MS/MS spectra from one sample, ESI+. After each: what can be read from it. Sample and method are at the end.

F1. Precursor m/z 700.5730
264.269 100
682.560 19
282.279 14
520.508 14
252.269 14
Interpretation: Peaks explained: 682.560 C40H76NO7+, 282.279 C18H36NO+, 264.269 C18H34N+. HexCer 18:1;O2/16:0, C40H77NO8, [M+H]+; hexosylceramide by its class-specific fragments. Double-bond positions are not determined. RT = 19.3 min

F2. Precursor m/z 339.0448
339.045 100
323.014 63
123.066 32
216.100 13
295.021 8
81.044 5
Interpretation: Peaks explained: 323.014 C12H12BrN4O2+, 295.021 C11H12BrN4O+, 123.066 C5H7N4+. [M+H]+ of C13H15BrN4O2: Brodimoprim, COc1cc(Cc2cnc(N)nc2N)cc(OC)c1Br, or an isomer much like it. RT = 5.2 min.
Candidates for C13H15BrN4O2 [M+H]+, with the chance of each: Brodimoprim, COc1cc(Cc2cnc(N)nc2N)cc(OC)c1Br: 0.44; COc1cc(Br)c(Cc2cnc(N)nc2N)cc1OC: 0.20; COc1cc(Cc2cnc(N)nc2N)cc(Br)c1OC: 0.15; none of these: 0.21

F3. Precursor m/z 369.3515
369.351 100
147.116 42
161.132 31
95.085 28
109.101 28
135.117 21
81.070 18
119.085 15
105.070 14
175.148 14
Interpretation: Peaks explained: 161.132 C12H17+, 147.116 C11H15+, 109.101 C8H13+, 95.085 C7H11+. The ion is C27H45+. RT = 20.4 min

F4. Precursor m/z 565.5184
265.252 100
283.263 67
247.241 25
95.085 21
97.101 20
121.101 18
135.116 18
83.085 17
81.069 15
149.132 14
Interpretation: Main product ions: 283.263 C18H35O2+, 265.252 C18H33O+, 247.241 C18H31+, 121.101 C9H13+, 97.101 C7H13+, 95.085 C7H11+. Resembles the [M+H]+ spectrum of DG 36:2 (m/z 621.5453); the precursor differs by -C3H4O. (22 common, 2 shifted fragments) Formula C36H68O4, [M+H]+. The link is tentative. RT = 16.2 min

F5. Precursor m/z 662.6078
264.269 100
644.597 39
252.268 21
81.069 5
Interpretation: The ion is C42H80NO4+. RT = 19.1 min

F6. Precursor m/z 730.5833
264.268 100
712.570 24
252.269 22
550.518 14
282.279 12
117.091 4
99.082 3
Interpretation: Lipid HexCer 35:1;O3 (C41H79NO9, [M+H]+); chains and positions are not fixed. RT = 19.5 min

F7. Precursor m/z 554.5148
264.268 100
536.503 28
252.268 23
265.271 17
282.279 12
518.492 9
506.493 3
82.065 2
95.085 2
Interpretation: Fragments: 536.503 C34H66NO3+, 518.492 C34H64NO2+, 282.279 C18H36NO+, 264.268 C18H34N+, 252.268 C17H34N+. C34H68NO4+; most likely C34H67NO4 as [M+H]+. No structure assigned. RT = 20.4 min

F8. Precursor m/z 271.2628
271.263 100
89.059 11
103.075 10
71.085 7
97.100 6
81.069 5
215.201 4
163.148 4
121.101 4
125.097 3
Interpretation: Fragment formulas: 215.201 C13H27O2+, 121.101 C9H13+, 103.075 C5H11O2+, 97.100 C7H13+, 81.069 C6H9+, 71.085 C5H11+. C17H35O2+; most likely C17H34O2 as [M+H]+. No structure assigned. Class: Fatty Acyls. RT = 16.4 min

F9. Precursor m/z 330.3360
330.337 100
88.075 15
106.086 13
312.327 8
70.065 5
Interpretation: The ion is C20H44NO2+. RT = 12.0 min

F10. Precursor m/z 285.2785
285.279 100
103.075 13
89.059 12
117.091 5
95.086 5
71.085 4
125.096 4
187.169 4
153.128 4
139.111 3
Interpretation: C18H37O2+; most likely C18H36O2 as [M+H]+. No structure assigned. RT = 17.4 min.
Candidates for C18H36O2 [M+H]+, with the chance of each: stearic acid, CCCCCCCCCCCCCCCCCC(=O)O: 0.30; ethyl hexadecanoate, CCCCCCCCCCCCCCCC(=O)OCC: 0.08; Butyl myristate, CCCCCCCCCCCCCC(=O)OCCCC: 0.03; none of these: 0.59

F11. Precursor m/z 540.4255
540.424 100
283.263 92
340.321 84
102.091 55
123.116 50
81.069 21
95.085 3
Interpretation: Peaks explained: 340.321 C21H42NO2+, 283.263 C18H35O2+, 123.116 C9H15+, 102.091 C5H12NO+. C31H58NO6+; most likely C31H57NO6 as [M+H]+. No structure assigned. Class: Fatty Acyls. RT = 14.0 min.
Candidates for C31H57NO6 [M+H]+, with the chance of each: CCCCCCCCCCCCCCCC(=O)OCCN1C(C)(C)CC(OC(=O)CCC(=O)O)CC1(C)C (in silico): 0.23; none of these: 0.77

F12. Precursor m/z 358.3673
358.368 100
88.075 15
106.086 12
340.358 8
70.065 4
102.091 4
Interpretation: The ion is C22H48NO2+. RT = 13.5 min

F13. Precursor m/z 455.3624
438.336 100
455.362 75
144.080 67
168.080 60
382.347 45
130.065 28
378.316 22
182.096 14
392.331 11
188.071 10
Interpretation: Assigned ions: 438.336 C29H44NO2+, 382.347 C27H44N+, 168.080 C12H10N+, 144.080 C10H10N+. C29H47N2O2+; most likely C29H46N2O2 as [M+H]+. No structure assigned. RT = 14.5 min.
Candidates for C29H46N2O2 [M+H]+, with the chance of each: CCCCCCCCCCCCCCCCCC1NC(C(=O)O)Cc2c1[nH]c1ccccc21 (in silico): 0.20; none of these: 0.80

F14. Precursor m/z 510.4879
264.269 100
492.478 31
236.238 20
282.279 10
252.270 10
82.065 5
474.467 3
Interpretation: Peaks explained: 492.478 C32H62NO2+, 264.269 C18H34N+, 236.238 C16H30N+. ceramide; Cer 18:1;O2/14:0; C32H63NO3; [M+H]+. Double-bond positions are not determined. RT = 20.0 min

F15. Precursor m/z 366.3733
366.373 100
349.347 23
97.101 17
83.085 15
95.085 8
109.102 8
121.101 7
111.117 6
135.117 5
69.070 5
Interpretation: The ion is C24H48NO+. RT = 19.2 min

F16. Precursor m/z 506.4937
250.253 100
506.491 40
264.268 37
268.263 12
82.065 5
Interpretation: Fragments: 268.263 C17H34NO+, 264.268 C18H34N+, 250.253 C17H32N+, 82.065 C5H8N+. C33H64NO2+; most likely C33H65NO3 as [M+H-H2O]+. No structure assigned. RT = 20.6 min

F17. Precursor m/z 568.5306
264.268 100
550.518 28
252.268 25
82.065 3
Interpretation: C35H70NO4+; most likely C35H69NO4 as [M+H]+. No structure assigned. RT = 21.2 min

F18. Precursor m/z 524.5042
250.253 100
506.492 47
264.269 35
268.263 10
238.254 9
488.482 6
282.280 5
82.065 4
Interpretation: Fragments are those of a ceramide. Mass fits Cer 33:1;O2, C33H65NO3, as [M+H]+. RT = 20.6 min

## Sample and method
MS platform: impact II
Dose: 30 uM
Time: 24 h
Extract: ethyl acetate liquid-liquid
Run type: medium control
Medium: SCFM2
Dataset: Burkholderia trimethoprim SCFM2vsLB
